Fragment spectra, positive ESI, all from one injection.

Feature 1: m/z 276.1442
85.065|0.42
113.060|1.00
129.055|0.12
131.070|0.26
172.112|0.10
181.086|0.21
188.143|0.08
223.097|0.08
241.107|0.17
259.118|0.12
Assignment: Composition C12H22NO6+; not identified further. Observed at 2.9 min.
Fragment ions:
  259.118 C12H19O6+ (NH3 lost)
  241.107 C12H17O5+ (H2O + NH3 lost)
  223.097 C12H15O4+ (2 H2O + NH3 lost)
  181.086 C10H13O3+ (C2H9NO3 lost)
  131.070 C6H11O3+ (C6H11NO3 lost)
  129.055 C6H9O3+ (C6H13NO3 lost)
  113.060 C6H9O2+ (C6H13NO4 lost)
  85.065 C5H9O+ (C7H13NO5 lost)

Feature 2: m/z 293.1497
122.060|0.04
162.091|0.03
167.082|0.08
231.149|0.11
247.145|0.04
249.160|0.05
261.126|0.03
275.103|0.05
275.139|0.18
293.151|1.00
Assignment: Composition C15H21N2O4+; not identified further. Observed at 2.9 min.
Fragment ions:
  293.151 C15H21N2O4+ precursor
  275.139 C15H19N2O3+ (H2O lost)
  249.160 C14H21N2O2+ (CO2 lost)
  247.145 C14H19N2O2+ (CH2O2 lost)
  231.149 C14H19N2O+ (CH2O3 lost)
  167.082 C8H11N2O2+ (C7H10O2 lost)
  162.091 C10H12NO+ (C5H9NO3 lost)
  122.060 C7H8NO+ (C8H13NO3 lost)

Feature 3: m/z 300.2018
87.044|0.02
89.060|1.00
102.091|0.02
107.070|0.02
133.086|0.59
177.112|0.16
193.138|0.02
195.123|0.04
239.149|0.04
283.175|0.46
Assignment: Best structure, with high confidence: Hexaethylene glycol, OCCOCCOCCOCCOCCOCCO (C12H26O7, [M+NH4]+). Observed at 2.9 min.
Fragment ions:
  283.175 C12H27O7+ (NH3 lost)
  133.086 C6H13O3+ (piece *CCOCCOCCO)
  89.060 C4H9O2+ (piece *CCOCCO)
Chance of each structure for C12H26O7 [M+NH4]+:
  Hexaethylene glycol, OCCOCCOCCOCCOCCOCCO (95%)
  other (5%)

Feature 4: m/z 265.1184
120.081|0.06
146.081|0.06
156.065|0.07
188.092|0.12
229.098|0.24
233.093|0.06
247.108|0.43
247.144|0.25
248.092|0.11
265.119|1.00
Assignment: Composition C13H17N2O4+; not identified further. Observed at 2.9 min.
Fragment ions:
  265.119 C13H17N2O4+ precursor
  248.092 C13H14NO4+ (NH3 lost)
  247.108 C13H15N2O3+ (H2O lost)
  233.093 C12H13N2O3+ (CH4O lost)
  229.098 C13H13N2O2+ (2 H2O lost)
  188.092 C8H14NO4+ (C5H3N lost)
  156.065 C7H10NO3+ (C6H7NO lost)
  146.081 C6H12NO3+ (C7H5NO lost)
  120.081 C8H10N+ (C5H7NO4 lost)

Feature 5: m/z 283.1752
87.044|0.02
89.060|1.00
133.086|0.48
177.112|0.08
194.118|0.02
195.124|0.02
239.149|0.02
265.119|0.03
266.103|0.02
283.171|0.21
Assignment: Putatively Hexaethylene glycol (C12H26O7, [M+H]+): OCCOCCOCCOCCOCCOCCO Isomers are not excluded. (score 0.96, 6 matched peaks) Co-elutes with scan 3, which gives this ion as a fragment: possibly formed in the source. Observed at 2.9 min.
Fragment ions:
  239.149 C10H23O6+ (C2H4O lost)
  177.112 C8H17O4+ (piece *CCOCCOCCOCCO)
  133.086 C6H13O3+ (piece *CCOCCOCCO)
  89.060 C4H9O2+ (piece *CCOCCO)
  87.044 C4H7O2+ (C8H20O5 lost)

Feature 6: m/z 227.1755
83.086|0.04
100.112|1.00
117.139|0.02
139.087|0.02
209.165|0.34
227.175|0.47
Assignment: Composition C12H23N2O2+; not identified further. Observed at 2.9 min.
Fragment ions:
  227.175 C12H23N2O2+ precursor
  209.165 C12H21N2O+ (H2O lost)
  100.112 C6H14N+ (C6H9NO2 lost)

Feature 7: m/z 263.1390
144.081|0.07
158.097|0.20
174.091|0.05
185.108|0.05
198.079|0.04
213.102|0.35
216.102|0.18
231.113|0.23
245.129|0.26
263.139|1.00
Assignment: Composition C14H19N2O3+; not identified further. Observed at 2.9 min.
Fragment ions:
  263.139 C14H19N2O3+ precursor
  245.129 C14H17N2O2+ (H2O lost)
  231.113 C13H15N2O2+ (CH4O lost)
  216.102 C13H14NO2+ (CH5NO lost)
  213.102 C13H13N2O+ (CH6O2 lost)
  198.079 C12H10N2O+•
  185.108 C12H13N2+ (C2H6O3 lost)
  174.091 C11H12NO+ (C3H7NO2 lost)
  158.097 C11H12N+ (C3H7NO3 lost)
  144.081 C10H10N+ (C4H9NO3 lost)

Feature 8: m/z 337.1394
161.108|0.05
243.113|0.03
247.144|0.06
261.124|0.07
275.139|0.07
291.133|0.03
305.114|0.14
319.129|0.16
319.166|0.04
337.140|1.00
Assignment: Composition C16H21N2O6+; not identified further. Observed at 2.9 min.
Fragment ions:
  337.140 C16H21N2O6+ precursor
  319.129 C16H19N2O5+ (H2O lost)
  305.114 C15H17N2O5+ (CH4O lost)
  291.133 C15H19N2O4+ (CH2O2 lost)
  275.139 C15H19N2O3+ (CH2O3 lost)
  261.124 C14H17N2O3+ (C2H4O3 lost)
  247.144 C14H19N2O2+ (C2H2O4 lost)
  243.113 C14H15N2O2+ (C2H6O4 lost)
  161.108 C10H13N2+ (C6H8O6 lost)

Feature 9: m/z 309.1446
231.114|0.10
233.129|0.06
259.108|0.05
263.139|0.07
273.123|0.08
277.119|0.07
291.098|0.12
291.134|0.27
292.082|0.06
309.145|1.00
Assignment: Composition C15H21N2O5+; not identified further. Observed at 3.1 min.
Fragment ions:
  309.145 C15H21N2O5+ precursor
  291.134 C15H19N2O4+ (H2O lost)
  277.119 C14H17N2O4+ (CH4O lost)
  273.123 C15H17N2O3+ (2 H2O lost)
  263.139 C14H19N2O3+ (CH2O2 lost)
  259.108 C14H15N2O3+ (CH6O2 lost)
  233.129 C13H17N2O2+ (C2H4O3 lost)
  231.114 C13H15N2O2+ (C2H6O3 lost)

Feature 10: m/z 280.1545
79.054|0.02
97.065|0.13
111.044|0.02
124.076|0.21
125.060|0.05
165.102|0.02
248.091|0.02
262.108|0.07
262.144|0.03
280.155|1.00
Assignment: Composition C15H22NO4+; not identified further. Observed at 3.1 min.
Fragment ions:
  280.155 C15H22NO4+ precursor
  262.144 C15H20NO3+ (H2O lost)
  125.060 C7H9O2+ (C8H13NO2 lost)
  124.076 C7H10NO+ (C8H12O3 lost)
  111.044 C6H7O2+ (C9H15NO2 lost)
  97.065 C6H9O+ (C9H13NO3 lost)
  79.054 C6H7+

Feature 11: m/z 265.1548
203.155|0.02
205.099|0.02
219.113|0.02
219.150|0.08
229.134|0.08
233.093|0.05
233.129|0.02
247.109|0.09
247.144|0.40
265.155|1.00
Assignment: Composition C14H21N2O3+; not identified further. Observed at 3.1 min.
Fragment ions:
  265.155 C14H21N2O3+ precursor
  247.144 C14H19N2O2+ (H2O lost)
  233.129 C13H17N2O2+ (CH4O lost)
  229.134 C14H17N2O+ (2 H2O lost)
  219.150 C13H19N2O+ (CH2O2 lost)
  219.113 C12H15N2O2+ (C2H6O lost)
  203.155 C13H19N2+ (CH2O3 lost)

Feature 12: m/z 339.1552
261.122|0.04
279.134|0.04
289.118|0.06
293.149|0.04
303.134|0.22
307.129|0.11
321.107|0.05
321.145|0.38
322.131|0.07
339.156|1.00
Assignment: Composition C16H23N2O6+; not identified further. Observed at 3.1 min.
Fragment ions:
  339.156 C16H23N2O6+ precursor
  321.145 C16H21N2O5+ (H2O lost)
  307.129 C15H19N2O5+ (CH4O lost)
  303.134 C16H19N2O4+ (2 H2O lost)
  293.149 C15H21N2O4+ (CH2O2 lost)
  289.118 C15H17N2O4+ (CH6O2 lost)
  279.134 C14H19N2O4+ (C2H4O2 lost)

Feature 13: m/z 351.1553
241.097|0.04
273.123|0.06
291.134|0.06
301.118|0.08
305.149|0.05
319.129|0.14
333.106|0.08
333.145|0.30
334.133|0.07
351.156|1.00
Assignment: Ion formula probably C17H23N2O6+. Observed at 3.1 min.
Fragment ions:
  351.156 C17H23N2O6+ precursor
  333.145 C17H21N2O5+ (H2O lost)
  319.129 C16H19N2O5+ (CH4O lost)
  305.149 C16H21N2O4+ (CH2O2 lost)
  301.118 C16H17N2O4+ (CH6O2 lost)
  291.134 C15H19N2O4+ (C2H4O2 lost)
  273.123 C15H17N2O3+ (C2H6O3 lost)
  241.097 C14H13N2O2+ (C3H10O4 lost)

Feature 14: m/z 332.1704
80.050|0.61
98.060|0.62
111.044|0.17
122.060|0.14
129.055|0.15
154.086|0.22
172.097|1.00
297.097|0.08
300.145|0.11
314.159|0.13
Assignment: Composition C15H26NO7+; not identified further. Observed at 3.2 min.
Fragment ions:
  314.159 C15H24NO6+ (H2O lost)
  300.145 C14H22NO6+ (CH4O lost)
  172.097 C8H14NO3+ (C7H12O4 lost)
  154.086 C8H12NO2+ (C7H14O5 lost)
  129.055 C6H9O3+
  122.060 C7H8NO+
  111.044 C6H7O2+
  98.060 C5H8NO+
  80.050 C5H6N+

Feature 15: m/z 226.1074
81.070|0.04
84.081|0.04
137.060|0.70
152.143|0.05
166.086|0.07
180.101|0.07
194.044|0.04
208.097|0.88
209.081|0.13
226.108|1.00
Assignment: Likely formula C11H15NO4 ([M+H]+, ion C11H16NO4+). Observed at 3.2 min.
Fragment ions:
  226.108 C11H16NO4+ precursor
  209.081 C11H13O4+ (NH3 lost)
  208.097 C11H14NO3+ (H2O lost)
  180.101 C10H14NO2+ (CH2O2 lost)
  166.086 C9H12NO2+ (C2H4O2 lost)
  137.060 C8H9O2+ (C3H7NO2 lost)
  84.081 C5H10N+ (C6H6O4 lost)
  81.070 C6H9+ (C5H7NO4 lost)

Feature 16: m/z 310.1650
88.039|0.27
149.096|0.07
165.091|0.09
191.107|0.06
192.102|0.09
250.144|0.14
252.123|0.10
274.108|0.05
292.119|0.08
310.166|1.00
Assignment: Composition C16H24NO5+; not identified further. Observed at 3.3 min.
Fragment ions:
  310.166 C16H24NO5+ precursor
  252.123 C13H18NO4+ (C3H6O lost)
  250.144 C14H20NO3+ (C2H4O2 lost)
  192.102 C11H14NO2+ (C5H10O3 lost)
  191.107 C12H15O2+ (C4H9NO3 lost)
  165.091 C10H13O2+ (C6H11NO3 lost)
  149.096 C10H13O+ (C6H11NO4 lost)
  88.039 C3H6NO2+

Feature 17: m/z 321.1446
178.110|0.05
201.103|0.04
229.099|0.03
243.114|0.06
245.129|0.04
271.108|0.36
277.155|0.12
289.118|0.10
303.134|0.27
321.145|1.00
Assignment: Composition C16H21N2O5+; not identified further. Observed at 3.3 min.
Fragment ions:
  321.145 C16H21N2O5+ precursor
  303.134 C16H19N2O4+ (H2O lost)
  289.118 C15H17N2O4+ (CH4O lost)
  277.155 C15H21N2O3+ (CO2 lost)
  271.108 C15H15N2O3+ (CH6O2 lost)
  245.129 C14H17N2O2+ (C2H4O3 lost)
  201.103 C12H13N2O+ (C4H8O4 lost)
  178.110 C10H14N2O+•

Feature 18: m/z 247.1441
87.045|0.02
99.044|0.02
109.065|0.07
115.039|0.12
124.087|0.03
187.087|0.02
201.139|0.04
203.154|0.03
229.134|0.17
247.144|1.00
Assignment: Composition C14H19N2O2+; not identified further. Observed at 3.3 min.
Fragment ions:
  247.144 C14H19N2O2+ precursor
  229.134 C14H17N2O+ (H2O lost)
  203.154 C13H19N2+ (CO2 lost)
  201.139 C13H17N2+ (CH2O2 lost)
  187.087 C11H11N2O+ (C3H8O lost)
  109.065 C7H9O+ (C7H10N2O lost)
  99.044 C5H7O2+ (C9H12N2 lost)

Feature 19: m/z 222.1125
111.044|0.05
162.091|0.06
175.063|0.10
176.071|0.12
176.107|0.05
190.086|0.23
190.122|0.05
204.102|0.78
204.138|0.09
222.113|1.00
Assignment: Likely formula C12H15NO3 ([M+H]+, ion C12H16NO3+). Observed at 3.3 min.
Fragment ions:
  222.113 C12H16NO3+ precursor
  204.102 C12H14NO2+ (H2O lost)
  190.086 C11H12NO2+ (CH4O lost)
  176.107 C11H14NO+ (CH2O2 lost)
  176.071 C10H10NO2+ (C2H6O lost)
  175.063 C10H9NO2+•
  162.091 C10H12NO+ (C2H4O2 lost)
  111.044 C6H7O2+ (C6H9NO lost)

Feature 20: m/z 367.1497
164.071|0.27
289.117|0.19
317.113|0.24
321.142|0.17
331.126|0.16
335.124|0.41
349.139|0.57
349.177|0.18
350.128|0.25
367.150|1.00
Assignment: Composition C17H23N2O7+; not identified further. Observed at 3.3 min.
Fragment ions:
  367.150 C17H23N2O7+ precursor
  349.139 C17H21N2O6+ (H2O lost)
  335.124 C16H19N2O6+ (CH4O lost)
  317.113 C16H17N2O5+ (CH6O2 lost)
  164.071 C9H10NO2+

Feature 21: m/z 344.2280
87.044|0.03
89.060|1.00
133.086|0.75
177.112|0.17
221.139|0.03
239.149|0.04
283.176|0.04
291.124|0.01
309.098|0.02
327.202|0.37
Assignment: Best structure, with high confidence: heptaethylene glycol, OCCOCCOCCOCCOCCOCCOCCO (C14H30O8, [M+NH4]+). Observed at 3.4 min.
Fragment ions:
  327.202 C14H31O8+ (NH3 lost)
  177.112 C8H17O4+ (piece *CCOCCOCCOCCO)
  133.086 C6H13O3+ (piece *CCOCCOCCO)
  89.060 C4H9O2+ (piece *CCOCCO)
Chance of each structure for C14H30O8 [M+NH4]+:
  heptaethylene glycol, OCCOCCOCCOCCOCCOCCOCCO (96%)
  other (4%)

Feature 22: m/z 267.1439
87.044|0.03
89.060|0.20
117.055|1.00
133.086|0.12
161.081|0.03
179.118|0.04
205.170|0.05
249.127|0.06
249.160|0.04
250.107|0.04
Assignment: Likely formula C11H22O7 ([M+H]+, ion C11H23O7+). Observed at 3.4 min.
Fragment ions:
  133.086 C6H13O3+ (C5H10O4 lost)
  117.055 C5H9O3+ (C6H14O4 lost)
  89.060 C4H9O2+ (C7H14O5 lost)
Chance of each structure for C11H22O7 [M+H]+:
  COC(=O)COCCOCCOCCOCCO (22%)
  other (78%)

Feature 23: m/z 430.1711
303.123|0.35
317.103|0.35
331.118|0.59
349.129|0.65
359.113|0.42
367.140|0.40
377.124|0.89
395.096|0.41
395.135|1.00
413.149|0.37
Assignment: Composition C19H28NO10+; not identified further. Observed at 3.4 min.
Fragment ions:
  395.135 C19H23O9+ (H2O + NH3 lost)
  377.124 C19H21O8+ (2 H2O + NH3 lost)
  367.140 C18H23O8+ (CH5NO2 lost)
  359.113 C19H19O7+ (H9NO3 lost)
  349.129 C18H21O7+ (CH7NO3 lost)
  331.118 C18H19O6+ (CH9NO4 lost)
  317.103 C17H17O6+ (C2H11NO4 lost)
  303.123 C17H19O5+ (C2H9NO5 lost)

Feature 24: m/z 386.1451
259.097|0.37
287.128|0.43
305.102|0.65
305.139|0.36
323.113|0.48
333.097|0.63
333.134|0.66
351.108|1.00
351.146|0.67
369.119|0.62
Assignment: Likely formula C17H20O9 ([M+NH4]+, ion C17H24NO9+). Observed at 3.4 min.
Fragment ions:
  369.119 C17H21O9+ (NH3 lost)
  351.108 C17H19O8+ (H2O + NH3 lost)
  333.097 C17H17O7+ (2 H2O + NH3 lost)
  323.113 C16H19O7+ (CH5NO2 lost)
  305.102 C16H17O6+ (CH7NO3 lost)
  259.097 C15H15O4+ (C2H9NO5 lost)

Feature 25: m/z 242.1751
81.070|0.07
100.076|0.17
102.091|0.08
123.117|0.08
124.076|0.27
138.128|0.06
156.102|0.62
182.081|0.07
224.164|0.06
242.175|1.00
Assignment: Ion formula probably C13H24NO3+. Observed at 3.5 min.
Fragment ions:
  242.175 C13H24NO3+ precursor
  224.164 C13H22NO2+ (H2O lost)
  156.102 C8H14NO2+ (C5H10O lost)
  138.128 C9H16N+ (C4H8O3 lost)
  124.076 C7H10NO+ (C6H14O2 lost)
  123.117 C9H15+ (C4H9NO3 lost)
  102.091 C5H12NO+ (C8H12O2 lost)
  100.076 C5H10NO+ (C8H14O2 lost)
  81.070 C6H9+ (C7H15NO3 lost)

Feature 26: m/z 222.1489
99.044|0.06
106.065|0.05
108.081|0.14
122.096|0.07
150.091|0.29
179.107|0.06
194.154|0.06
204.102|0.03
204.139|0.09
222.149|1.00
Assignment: Composition C13H20NO2+; not identified further. Observed at 3.5 min.
Fragment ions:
  222.149 C13H20NO2+ precursor
  204.139 C13H18NO+ (H2O lost)
  194.154 C12H20NO+ (CO lost)
  179.107 C11H15O2+ (C2H5N lost)
  150.091 C9H12NO+ (C4H8O lost)
  122.096 C8H12N+ (C5H8O2 lost)
  108.081 C7H10N+ (C6H10O2 lost)
  106.065 C7H8N+ (C6H12O2 lost)
  99.044 C5H7O2+ (C8H13N lost)

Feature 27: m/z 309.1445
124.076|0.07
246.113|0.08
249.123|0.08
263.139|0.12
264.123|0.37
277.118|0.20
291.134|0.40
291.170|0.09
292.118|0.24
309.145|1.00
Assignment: Composition C15H21N2O5+; not identified further. Observed at 3.6 min.
Fragment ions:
  309.145 C15H21N2O5+ precursor
  292.118 C15H18NO5+ (NH3 lost)
  291.134 C15H19N2O4+ (H2O lost)
  277.118 C14H17N2O4+ (CH4O lost)
  264.123 C14H18NO4+ (CH3NO lost)
  263.139 C14H19N2O3+ (CH2O2 lost)
  249.123 C13H17N2O3+ (C2H4O2 lost)
  246.113 C14H16NO3+ (CH5NO2 lost)
  124.076 C7H10NO+ (C8H11NO4 lost)

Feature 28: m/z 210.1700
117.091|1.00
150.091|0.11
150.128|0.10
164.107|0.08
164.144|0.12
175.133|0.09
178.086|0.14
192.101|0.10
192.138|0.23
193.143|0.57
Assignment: Likely formula C9H20O4 ([M+NH4]+, ion C9H24NO4+). Observed at 3.6 min.
Fragment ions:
  193.143 C9H21O4+ (NH3 lost)
  175.133 C9H19O3+ (H2O + NH3 lost)
  117.091 C6H13O2+ (C3H11NO2 lost)

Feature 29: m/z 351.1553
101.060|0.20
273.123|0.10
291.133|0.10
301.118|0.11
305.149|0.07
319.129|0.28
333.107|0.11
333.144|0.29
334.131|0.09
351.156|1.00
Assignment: Composition C17H23N2O6+; not identified further. Observed at 3.6 min.
Fragment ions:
  351.156 C17H23N2O6+ precursor
  333.144 C17H21N2O5+ (H2O lost)
  319.129 C16H19N2O5+ (CH4O lost)
  301.118 C16H17N2O4+ (CH6O2 lost)
  291.133 C15H19N2O4+ (C2H4O2 lost)
  273.123 C15H17N2O3+ (C2H6O3 lost)
  101.060 C5H9O2+

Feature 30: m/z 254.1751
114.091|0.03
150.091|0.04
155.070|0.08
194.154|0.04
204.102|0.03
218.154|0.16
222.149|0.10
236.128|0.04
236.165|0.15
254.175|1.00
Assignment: Composition C14H24NO3+; not identified further. Observed at 3.6 min.
Fragment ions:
  254.175 C14H24NO3+ precursor
  236.165 C14H22NO2+ (H2O lost)
  222.149 C13H20NO2+ (CH4O lost)
  218.154 C14H20NO+ (2 H2O lost)
  194.154 C12H20NO+ (C2H4O2 lost)
  155.070 C8H11O3+ (C6H13N lost)
  150.091 C9H12NO+ (C5H12O2 lost)
  114.091 C6H12NO+ (C8H12O2 lost)

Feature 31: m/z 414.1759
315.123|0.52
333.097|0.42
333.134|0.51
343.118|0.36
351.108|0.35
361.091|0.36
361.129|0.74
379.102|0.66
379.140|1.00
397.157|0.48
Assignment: Likely formula C19H24O9 ([M+NH4]+, ion C19H28NO9+). Observed at 3.6 min.
Fragment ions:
  379.140 C19H23O8+ (H2O + NH3 lost)
  361.129 C19H21O7+ (2 H2O + NH3 lost)
  351.108 C17H19O8+ (C2H9NO lost)
  343.118 C19H19O6+ (H9NO3 lost)
  333.134 C18H21O6+ (CH7NO3 lost)
  333.097 C17H17O7+ (C2H11NO2 lost)
  315.123 C18H19O5+ (CH9NO4 lost)

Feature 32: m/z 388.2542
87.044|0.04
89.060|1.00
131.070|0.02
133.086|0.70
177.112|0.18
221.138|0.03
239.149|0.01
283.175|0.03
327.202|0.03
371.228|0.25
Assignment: Best structure, with high confidence: Octaethylene glycol, OCCOCCOCCOCCOCCOCCOCCOCCO (C16H34O9, [M+NH4]+). Observed at 3.6 min.
Fragment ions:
  371.228 C16H35O9+ (NH3 lost)
  177.112 C8H17O4+ (piece *CCOCCOCCOCCO)
  133.086 C6H13O3+ (piece *CCOCCOCCO)
  89.060 C4H9O2+ (piece *CCOCCO)
  87.044 C4H7O2+
Chance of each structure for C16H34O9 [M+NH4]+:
  Octaethylene glycol, OCCOCCOCCOCCOCCOCCOCCOCCO (91%)
  other (9%)

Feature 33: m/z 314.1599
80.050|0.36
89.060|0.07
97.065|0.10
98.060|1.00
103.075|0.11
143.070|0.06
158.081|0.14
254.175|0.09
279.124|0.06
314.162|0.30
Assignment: Composition C15H24NO6+; not identified further. Observed at 3.7 min.
Fragment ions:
  314.162 C15H24NO6+ precursor
  158.081 C7H12NO3+ (C8H12O3 lost)
  143.070 C7H11O3+ (C8H13NO3 lost)
  103.075 C5H11O2+
  98.060 C5H8NO+
  97.065 C6H9O+
  89.060 C4H9O2+
  80.050 C5H6N+

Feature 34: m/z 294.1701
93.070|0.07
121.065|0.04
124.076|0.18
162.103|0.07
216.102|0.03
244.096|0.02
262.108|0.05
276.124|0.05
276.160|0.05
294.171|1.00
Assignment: Composition C16H24NO4+; not identified further. Observed at 3.7 min.
Fragment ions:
  294.171 C16H24NO4+ precursor
  276.160 C16H22NO3+ (H2O lost)
  216.102 C13H14NO2+ (C3H10O2 lost)
  124.076 C7H10NO+ (C9H14O3 lost)
  121.065 C8H9O+ (C8H15NO3 lost)
  93.070 C7H9+

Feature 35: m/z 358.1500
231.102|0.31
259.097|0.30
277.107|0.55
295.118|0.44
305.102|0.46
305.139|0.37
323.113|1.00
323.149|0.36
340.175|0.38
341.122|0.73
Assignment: Composition C16H24NO8+; not identified further. Observed at 3.7 min.
Fragment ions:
  341.122 C16H21O8+ (NH3 lost)
  323.113 C16H19O7+ (H2O + NH3 lost)
  305.102 C16H17O6+ (2 H2O + NH3 lost)
  295.118 C15H19O6+ (CH5NO2 lost)
  277.107 C15H17O5+ (CH7NO3 lost)
  259.097 C15H15O4+ (CH9NO4 lost)
  231.102 C14H15O3+ (C2H9NO5 lost)

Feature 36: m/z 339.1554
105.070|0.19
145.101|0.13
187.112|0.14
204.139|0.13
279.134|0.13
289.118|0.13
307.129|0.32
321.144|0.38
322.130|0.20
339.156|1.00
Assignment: Composition C16H23N2O6+; not identified further. Observed at 3.8 min.
Fragment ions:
  339.156 C16H23N2O6+ precursor
  321.144 C16H21N2O5+ (H2O lost)
  307.129 C15H19N2O5+ (CH4O lost)
  289.118 C15H17N2O4+ (CH6O2 lost)
  279.134 C14H19N2O4+ (C2H4O2 lost)
  204.139 C13H18NO+ (C3H5NO5 lost)
  187.112 C13H15O+ (C3H8N2O5 lost)
  145.101 C11H13+ (C5H10N2O6 lost)
  105.070 C8H9+

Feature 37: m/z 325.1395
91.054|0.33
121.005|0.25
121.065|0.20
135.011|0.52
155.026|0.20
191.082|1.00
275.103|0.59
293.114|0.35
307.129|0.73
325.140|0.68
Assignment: Likely formula C15H20N2O6 ([M+H]+, ion C15H21N2O6+). Observed at 3.8 min.
Fragment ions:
  325.140 C15H21N2O6+ precursor
  307.129 C15H19N2O5+ (H2O lost)
  293.114 C14H17N2O5+ (CH4O lost)
  275.103 C14H15N2O4+ (CH6O2 lost)
  191.082 C10H11N2O2+ (C5H10O4 lost)
  121.065 C8H9O+
  91.054 C7H7+

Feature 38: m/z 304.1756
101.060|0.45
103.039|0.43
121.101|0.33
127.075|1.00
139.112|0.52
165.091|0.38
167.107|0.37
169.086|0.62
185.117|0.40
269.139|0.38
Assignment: Composition C14H26NO6+; not identified further. Observed at 3.8 min.
Fragment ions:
  269.139 C14H21O5+ (H2O + NH3 lost)
  185.117 C10H17O3+ (C4H9NO3 lost)
  169.086 C9H13O3+ (C5H13NO3 lost)
  167.107 C10H15O2+ (C4H11NO4 lost)
  165.091 C10H13O2+ (C4H13NO4 lost)
  139.112 C9H15O+ (C5H11NO5 lost)
  127.075 C7H11O2+ (C7H15NO4 lost)
  121.101 C9H13+ (C5H13NO6 lost)
  103.039 C4H7O3+
  101.060 C5H9O2+

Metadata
Mass spectrometer: Q Exactive
Study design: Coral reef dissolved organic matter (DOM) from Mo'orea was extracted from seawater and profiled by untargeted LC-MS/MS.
Method: Q Exactive LC-MS/MS, PPL extract
Run type: standard
Study: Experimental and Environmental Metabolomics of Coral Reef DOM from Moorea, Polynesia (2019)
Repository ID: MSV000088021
